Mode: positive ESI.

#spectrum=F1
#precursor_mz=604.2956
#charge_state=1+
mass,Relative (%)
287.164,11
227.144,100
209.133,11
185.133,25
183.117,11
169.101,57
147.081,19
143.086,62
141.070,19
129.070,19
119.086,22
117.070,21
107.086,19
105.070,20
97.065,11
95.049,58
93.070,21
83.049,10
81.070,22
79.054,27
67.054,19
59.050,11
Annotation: Ion C28H46NO13+, likely [M+NH4]+ of C28H42O13; structure open. (p = 0.98). Observed at 300 s.
Peak assignments: 287.164 = C18H23O3+; 227.144 = C16H19O+; 209.133 = C16H17+; 185.133 = C14H17+; 183.117 = C14H15+; 169.101 = C13H13+; 147.081 = C10H11O+; 143.086 = C11H11+; 141.070 = C11H9+; 129.070 = C10H9+; 119.086 = C9H11+; 117.070 = C9H9+; 107.086 = C8H11+; 105.070 = C8H9+; 97.065 = C6H9O+; 95.049 = C6H7O+; 93.070 = C7H9+; 83.049 = C5H7O+; 81.070 = C6H9+; 79.054 = C6H7+; 67.054 = C5H7+; 59.050 = C3H7O+

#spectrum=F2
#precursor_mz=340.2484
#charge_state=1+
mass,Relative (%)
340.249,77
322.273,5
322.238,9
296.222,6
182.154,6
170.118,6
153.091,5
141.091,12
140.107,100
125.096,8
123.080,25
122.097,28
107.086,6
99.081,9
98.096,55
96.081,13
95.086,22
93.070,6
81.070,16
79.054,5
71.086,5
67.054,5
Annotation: Ion formula C19H34NO4+; adduct and structure open. (p = 0.98). Observed at 310 s.
Peak assignments: 340.249 = C19H34NO4+ precursor; 322.238 = C19H32NO3+ (loss of H2O); 296.222 = C17H30NO3+ (loss of C2H4O); 182.154 = C11H20NO+; 170.118 = C9H16NO2+; 153.091 = C9H13O2+; 141.091 = C8H13O2+; 140.107 = C8H14NO+; 122.097 = C8H12N+; 107.086 = C8H11+; 99.081 = C6H11O+; 98.096 = C6H12N+; 96.081 = C6H10N+; 95.086 = C7H11+; 93.070 = C7H9+; 81.070 = C6H9+; 79.054 = C6H7+; 71.086 = C5H11+; 67.054 = C5H7+

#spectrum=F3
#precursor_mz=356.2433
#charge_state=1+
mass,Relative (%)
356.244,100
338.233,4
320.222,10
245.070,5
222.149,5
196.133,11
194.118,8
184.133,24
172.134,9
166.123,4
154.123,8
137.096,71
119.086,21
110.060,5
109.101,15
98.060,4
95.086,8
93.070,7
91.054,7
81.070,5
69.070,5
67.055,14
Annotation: Tentative composition C19H34NO5+. (p = 0.79). Observed at 319 s.
Peak assignments: 356.244 = C19H34NO5+ precursor; 338.233 = C19H32NO4+ (loss of H2O); 320.222 = C19H30NO3+ (loss of 2 H2O); 222.149 = C13H20NO2+; 196.133 = C11H18NO2+; 194.118 = C11H16NO2+; 184.133 = C10H18NO2+; 172.134 = C9H18NO2+; 166.123 = C10H16NO+; 154.123 = C9H16NO+; 137.096 = C9H13O+; 119.086 = C9H11+; 110.060 = C6H8NO+; 109.101 = C8H13+; 98.060 = C5H8NO+; 95.086 = C7H11+; 93.070 = C7H9+; 91.054 = C7H7+; 81.070 = C6H9+; 69.070 = C5H9+; 67.055 = C5H7+

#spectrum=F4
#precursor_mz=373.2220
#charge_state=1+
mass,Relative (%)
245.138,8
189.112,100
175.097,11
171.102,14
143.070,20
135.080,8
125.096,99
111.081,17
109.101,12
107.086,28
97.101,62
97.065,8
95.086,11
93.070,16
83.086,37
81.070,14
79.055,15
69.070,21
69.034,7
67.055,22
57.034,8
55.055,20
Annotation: Tentative composition C19H33O7+. This ion alone may not settle the call. (p = 0.87). Observed at 300 s.
Peak assignments: 245.138 = C12H21O5+; 189.112 = C9H17O4+; 175.097 = C8H15O4+; 171.102 = C9H15O3+; 143.070 = C7H11O3+; 135.080 = C9H11O+; 111.081 = C7H11O+; 109.101 = C8H13+; 107.086 = C8H11+; 97.101 = C7H13+; 97.065 = C6H9O+; 95.086 = C7H11+; 93.070 = C7H9+; 83.086 = C6H11+; 81.070 = C6H9+; 79.055 = C6H7+; 69.070 = C5H9+; 69.034 = C4H5O+; 67.055 = C5H7+; 57.034 = C3H5O+; 55.055 = C4H7+

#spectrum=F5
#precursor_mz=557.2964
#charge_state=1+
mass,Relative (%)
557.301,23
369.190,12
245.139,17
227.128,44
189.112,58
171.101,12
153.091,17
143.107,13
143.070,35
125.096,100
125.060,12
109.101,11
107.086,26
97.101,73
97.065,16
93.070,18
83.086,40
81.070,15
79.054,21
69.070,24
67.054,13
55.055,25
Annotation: Ion formula C28H45O11+; adduct and structure open. (p = 0.95). Observed at 313 s.
Peak assignments: 557.301 = C28H45O11+ precursor; 369.190 = C19H29O7+; 245.139 = C12H21O5+; 227.128 = C12H19O4+; 189.112 = C9H17O4+; 171.101 = C9H15O3+; 153.091 = C9H13O2+; 143.107 = C8H15O2+; 143.070 = C7H11O3+; 125.060 = C7H9O2+; 109.101 = C8H13+; 107.086 = C8H11+; 97.101 = C7H13+; 97.065 = C6H9O+; 93.070 = C7H9+; 83.086 = C6H11+; 81.070 = C6H9+; 79.054 = C6H7+; 69.070 = C5H9+; 67.054 = C5H7+; 55.055 = C4H7+

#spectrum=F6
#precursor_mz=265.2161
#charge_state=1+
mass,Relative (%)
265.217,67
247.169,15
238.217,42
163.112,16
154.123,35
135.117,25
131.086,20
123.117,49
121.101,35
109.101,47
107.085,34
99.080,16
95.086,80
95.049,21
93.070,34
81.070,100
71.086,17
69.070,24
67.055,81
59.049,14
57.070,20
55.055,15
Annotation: Ion formula C17H29O2+; adduct and structure open. (p = 1.00). Observed at 317 s.
Peak assignments: 265.217 = C17H29O2+ precursor; 163.112 = C11H15O+; 135.117 = C10H15+; 131.086 = C10H11+; 123.117 = C9H15+; 121.101 = C9H13+; 109.101 = C8H13+; 107.085 = C8H11+; 99.080 = C6H11O+; 95.086 = C7H11+; 95.049 = C6H7O+; 93.070 = C7H9+; 81.070 = C6H9+; 71.086 = C5H11+; 69.070 = C5H9+; 67.055 = C5H7+; 59.049 = C3H7O+; 57.070 = C4H9+; 55.055 = C4H7+

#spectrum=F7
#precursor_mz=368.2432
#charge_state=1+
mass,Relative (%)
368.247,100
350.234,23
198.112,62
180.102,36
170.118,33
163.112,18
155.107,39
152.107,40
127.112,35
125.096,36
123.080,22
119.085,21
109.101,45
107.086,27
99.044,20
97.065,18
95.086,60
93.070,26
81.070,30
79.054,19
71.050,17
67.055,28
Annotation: No annotation. Observed at 300 s.

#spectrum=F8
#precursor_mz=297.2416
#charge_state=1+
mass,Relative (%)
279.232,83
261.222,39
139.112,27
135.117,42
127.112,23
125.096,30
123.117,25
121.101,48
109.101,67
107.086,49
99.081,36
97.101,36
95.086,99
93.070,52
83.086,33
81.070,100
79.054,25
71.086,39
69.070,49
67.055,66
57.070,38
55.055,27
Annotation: Ion formula C18H33O3+; adduct and structure open. (p = 1.00). Observed at 308 s.
Peak assignments: 279.232 = C18H31O2+ (loss of H2O); 261.222 = C18H29O+ (loss of 2 H2O); 139.112 = C9H15O+; 135.117 = C10H15+; 127.112 = C8H15O+; 123.117 = C9H15+; 121.101 = C9H13+; 109.101 = C8H13+; 107.086 = C8H11+; 99.081 = C6H11O+; 97.101 = C7H13+; 95.086 = C7H11+; 93.070 = C7H9+; 83.086 = C6H11+; 81.070 = C6H9+; 79.054 = C6H7+; 71.086 = C5H11+; 69.070 = C5H9+; 67.055 = C5H7+; 57.070 = C4H9+; 55.055 = C4H7+

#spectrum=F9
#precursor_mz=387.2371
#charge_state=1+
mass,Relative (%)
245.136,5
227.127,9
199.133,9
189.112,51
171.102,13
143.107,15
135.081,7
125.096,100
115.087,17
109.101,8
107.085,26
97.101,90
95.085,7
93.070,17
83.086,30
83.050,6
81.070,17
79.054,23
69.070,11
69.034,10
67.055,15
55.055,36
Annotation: Ion formula C20H35O7+; adduct and structure open. (p = 1.00). Observed at 329 s.
Peak assignments: 227.127 = C12H19O4+; 199.133 = C11H19O3+; 189.112 = C9H17O4+; 171.102 = C9H15O3+; 143.107 = C8H15O2+; 135.081 = C9H11O+; 109.101 = C8H13+; 107.085 = C8H11+; 97.101 = C7H13+; 95.085 = C7H11+; 93.070 = C7H9+; 83.086 = C6H11+; 83.050 = C5H7O+; 81.070 = C6H9+; 79.054 = C6H7+; 69.070 = C5H9+; 69.034 = C4H5O+; 67.055 = C5H7+; 55.055 = C4H7+

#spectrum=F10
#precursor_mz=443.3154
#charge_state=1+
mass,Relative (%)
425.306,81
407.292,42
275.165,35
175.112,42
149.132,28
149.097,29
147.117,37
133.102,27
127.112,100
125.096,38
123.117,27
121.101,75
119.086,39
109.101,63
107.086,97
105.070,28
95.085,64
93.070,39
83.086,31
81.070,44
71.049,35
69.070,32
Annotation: Not annotated. Observed at 322 s.

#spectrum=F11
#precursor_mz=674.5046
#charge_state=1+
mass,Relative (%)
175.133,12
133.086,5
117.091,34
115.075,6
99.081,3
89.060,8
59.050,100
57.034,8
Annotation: PPG (11), CC(O)COC(C)COC(C)COC(C)COC(C)COC(C)COC(C)COC(C)COC(C)COC(C)COC(C)CO; C33H68O12, [M+NH4]+. No standard was run. Class: Organooxygen compounds. (p = 0.93). Observed at 331 s.
Chance of each structure for C33H68O12 [M+NH4]+: 0.93 PPG (11), CC(O)COC(C)COC(C)COC(C)COC(C)COC(C)COC(C)COC(C)COC(C)COC(C)COC(C)CO; 0.07 not listed
Peak assignments: 175.133 = C9H19O3+; 133.086 = C6H13O3+; 117.091 = C6H13O2+; 115.075 = C6H11O2+; 89.060 = C4H9O2+ (*COC(C)CO); 59.050 = C3H7O+; 57.034 = C3H5O+

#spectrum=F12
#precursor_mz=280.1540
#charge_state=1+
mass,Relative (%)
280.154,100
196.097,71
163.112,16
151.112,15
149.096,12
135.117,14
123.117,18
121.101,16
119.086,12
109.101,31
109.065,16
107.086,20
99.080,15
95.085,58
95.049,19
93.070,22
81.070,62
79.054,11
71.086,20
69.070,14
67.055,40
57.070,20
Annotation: Ion formula C15H22NO4+; adduct and structure open. (p = 0.96). Observed at 301 s.
Peak assignments: 280.154 = C15H22NO4+ precursor; 196.097 = C10H14NO3+ (loss of C5H8O); 163.112 = C11H15O+; 151.112 = C10H15O+; 149.096 = C10H13O+; 135.117 = C10H15+; 123.117 = C9H15+; 121.101 = C9H13+; 119.086 = C9H11+; 109.101 = C8H13+; 109.065 = C7H9O+; 107.086 = C8H11+; 99.080 = C6H11O+; 95.085 = C7H11+; 95.049 = C6H7O+; 93.070 = C7H9+; 81.070 = C6H9+; 79.054 = C6H7+; 71.086 = C5H11+; 69.070 = C5H9+; 67.055 = C5H7+; 57.070 = C4H9+

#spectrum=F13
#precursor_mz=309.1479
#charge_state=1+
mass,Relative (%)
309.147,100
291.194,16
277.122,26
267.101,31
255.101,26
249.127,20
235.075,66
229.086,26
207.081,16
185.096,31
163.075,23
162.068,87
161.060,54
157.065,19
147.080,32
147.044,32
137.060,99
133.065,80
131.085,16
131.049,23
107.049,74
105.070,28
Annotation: Ion formula C20H21O3+; adduct and structure open. (p = 0.98). Observed at 307 s.
Peak assignments: 309.147 = C20H21O3+ precursor; 277.122 = C19H17O2+ (loss of CH4O); 267.101 = C17H15O3+ (loss of C3H6); 255.101 = C16H15O3+ (loss of C4H6); 249.127 = C18H17O+ (loss of C2H4O2); 235.075 = C16H11O2+ (loss of C4H10O); 229.086 = C14H13O3+ (loss of C6H8); 207.081 = C15H11O+; 185.096 = C13H13O+; 163.075 = C10H11O2+; 162.068 = C10H10O2+•; 161.060 = C10H9O2+; 157.065 = C11H9O+; 147.080 = C10H11O+; 147.044 = C9H7O2+; 137.060 = C8H9O2+; 133.065 = C9H9O+; 131.085 = C10H11+; 131.049 = C9H7O+; 107.049 = C7H7O+; 105.070 = C8H9+

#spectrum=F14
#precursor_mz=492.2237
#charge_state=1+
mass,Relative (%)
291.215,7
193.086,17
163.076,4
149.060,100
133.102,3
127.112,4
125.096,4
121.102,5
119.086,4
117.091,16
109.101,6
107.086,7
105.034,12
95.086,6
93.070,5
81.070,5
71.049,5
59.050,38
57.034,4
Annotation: Ion C25H34NO9+, likely [M+NH4]+ of C25H30O9; structure open. Class: Benzene and substituted derivatives. (p = 0.92). Observed at 325 s.
Peak assignments: 193.086 = C11H13O3+; 149.060 = C9H9O2+; 127.112 = C8H15O+; 121.102 = C9H13+; 117.091 = C6H13O2+; 109.101 = C8H13+; 107.086 = C8H11+; 105.034 = C7H5O+; 95.086 = C7H11+; 93.070 = C7H9+; 81.070 = C6H9+; 71.049 = C4H7O+; 59.050 = C3H7O+

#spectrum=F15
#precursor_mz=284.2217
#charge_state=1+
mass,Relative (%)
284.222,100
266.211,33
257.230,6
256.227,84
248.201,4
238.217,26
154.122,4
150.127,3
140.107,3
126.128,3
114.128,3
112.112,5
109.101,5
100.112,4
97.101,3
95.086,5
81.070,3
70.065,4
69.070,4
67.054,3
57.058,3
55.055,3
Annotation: Ion formula C16H30NO3+; adduct and structure open. (p = 0.97). Observed at 322 s.
Peak assignments: 284.222 = C16H30NO3+ precursor; 266.211 = C16H28NO2+ (loss of H2O); 256.227 = C15H30NO2+ (loss of CO); 248.201 = C16H26NO+ (loss of 2 H2O); 238.217 = C15H28NO+ (loss of CH2O2); 154.122 = C9H16NO+; 140.107 = C8H14NO+; 112.112 = C7H14N+; 109.101 = C8H13+; 100.112 = C6H14N+; 95.086 = C7H11+; 81.070 = C6H9+; 70.065 = C4H8N+; 69.070 = C5H9+; 67.054 = C5H7+

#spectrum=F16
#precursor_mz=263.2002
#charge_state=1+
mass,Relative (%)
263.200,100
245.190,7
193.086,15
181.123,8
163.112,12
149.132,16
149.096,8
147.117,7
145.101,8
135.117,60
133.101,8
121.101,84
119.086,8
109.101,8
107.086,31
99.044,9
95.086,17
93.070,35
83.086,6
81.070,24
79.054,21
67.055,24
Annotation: Ion formula C17H27O2+; adduct and structure open. (p = 1.00). Observed at 305 s.
Peak assignments: 263.200 = C17H27O2+ precursor; 245.190 = C17H25O+ (loss of H2O); 181.123 = C11H17O2+ (loss of C6H10); 163.112 = C11H15O+; 149.132 = C11H17+; 149.096 = C10H13O+; 147.117 = C11H15+; 145.101 = C11H13+; 135.117 = C10H15+; 133.101 = C10H13+; 121.101 = C9H13+; 119.086 = C9H11+; 109.101 = C8H13+; 107.086 = C8H11+; 99.044 = C5H7O2+; 95.086 = C7H11+; 93.070 = C7H9+; 83.086 = C6H11+; 81.070 = C6H9+; 79.054 = C6H7+; 67.055 = C5H7+

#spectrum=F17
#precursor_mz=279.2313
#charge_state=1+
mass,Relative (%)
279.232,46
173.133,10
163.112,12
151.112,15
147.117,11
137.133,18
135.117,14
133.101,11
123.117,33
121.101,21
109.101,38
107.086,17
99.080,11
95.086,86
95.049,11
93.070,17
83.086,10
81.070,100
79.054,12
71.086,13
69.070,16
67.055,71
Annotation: Ion formula C18H31O2+; adduct and structure open. Class: Fatty Acyls. (p = 1.00). Observed at 304 s.
Peak assignments: 279.232 = C18H31O2+ precursor; 163.112 = C11H15O+; 151.112 = C10H15O+; 147.117 = C11H15+; 137.133 = C10H17+; 135.117 = C10H15+; 133.101 = C10H13+; 123.117 = C9H15+; 121.101 = C9H13+; 109.101 = C8H13+; 107.086 = C8H11+; 99.080 = C6H11O+; 95.086 = C7H11+; 95.049 = C6H7O+; 93.070 = C7H9+; 83.086 = C6H11+; 81.070 = C6H9+; 79.054 = C6H7+; 71.086 = C5H11+; 69.070 = C5H9+; 67.055 = C5H7+

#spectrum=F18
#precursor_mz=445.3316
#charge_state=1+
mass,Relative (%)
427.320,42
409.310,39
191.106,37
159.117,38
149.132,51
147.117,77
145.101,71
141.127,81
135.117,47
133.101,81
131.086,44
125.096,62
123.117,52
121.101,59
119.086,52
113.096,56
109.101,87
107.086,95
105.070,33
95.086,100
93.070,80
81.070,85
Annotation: Unknown. Observed at 317 s.

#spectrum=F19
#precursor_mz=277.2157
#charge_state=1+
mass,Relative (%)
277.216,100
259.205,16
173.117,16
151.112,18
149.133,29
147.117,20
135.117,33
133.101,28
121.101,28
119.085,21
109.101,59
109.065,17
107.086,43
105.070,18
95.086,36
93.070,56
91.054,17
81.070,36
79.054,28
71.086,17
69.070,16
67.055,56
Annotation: Ion formula C18H29O2+; adduct and structure open. (p = 1.00). Observed at 319 s.
Peak assignments: 277.216 = C18H29O2+ precursor; 259.205 = C18H27O+ (loss of H2O); 151.112 = C10H15O+; 149.133 = C11H17+; 147.117 = C11H15+; 135.117 = C10H15+; 133.101 = C10H13+; 121.101 = C9H13+; 119.085 = C9H11+; 109.101 = C8H13+; 109.065 = C7H9O+; 107.086 = C8H11+; 105.070 = C8H9+; 95.086 = C7H11+; 93.070 = C7H9+; 91.054 = C7H7+; 81.070 = C6H9+; 79.054 = C6H7+; 71.086 = C5H11+; 69.070 = C5H9+; 67.055 = C5H7+

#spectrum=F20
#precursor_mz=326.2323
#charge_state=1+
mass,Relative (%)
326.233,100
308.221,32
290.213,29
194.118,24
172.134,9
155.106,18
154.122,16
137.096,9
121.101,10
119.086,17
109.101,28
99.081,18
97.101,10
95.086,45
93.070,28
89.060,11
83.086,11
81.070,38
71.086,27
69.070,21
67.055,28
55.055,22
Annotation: Ion C18H32NO4+, likely [M+H]+ of C18H31NO4; structure open. (p = 0.78). Observed at 331 s.
Peak assignments: 326.233 = C18H32NO4+ precursor; 308.221 = C18H30NO3+ (loss of H2O); 290.213 = C18H28NO2+ (loss of 2 H2O); 194.118 = C11H16NO2+; 172.134 = C9H18NO2+; 155.106 = C9H15O2+; 154.122 = C9H16NO+; 137.096 = C9H13O+; 121.101 = C9H13+; 119.086 = C9H11+; 109.101 = C8H13+; 99.081 = C6H11O+; 97.101 = C7H13+; 95.086 = C7H11+; 93.070 = C7H9+; 83.086 = C6H11+; 81.070 = C6H9+; 71.086 = C5H11+; 69.070 = C5H9+; 67.055 = C5H7+; 55.055 = C4H7+

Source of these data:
Acquired on: Q Exactive
Run type: blank
Method: C18 RP-UHPLC Q Exactive positive
Title: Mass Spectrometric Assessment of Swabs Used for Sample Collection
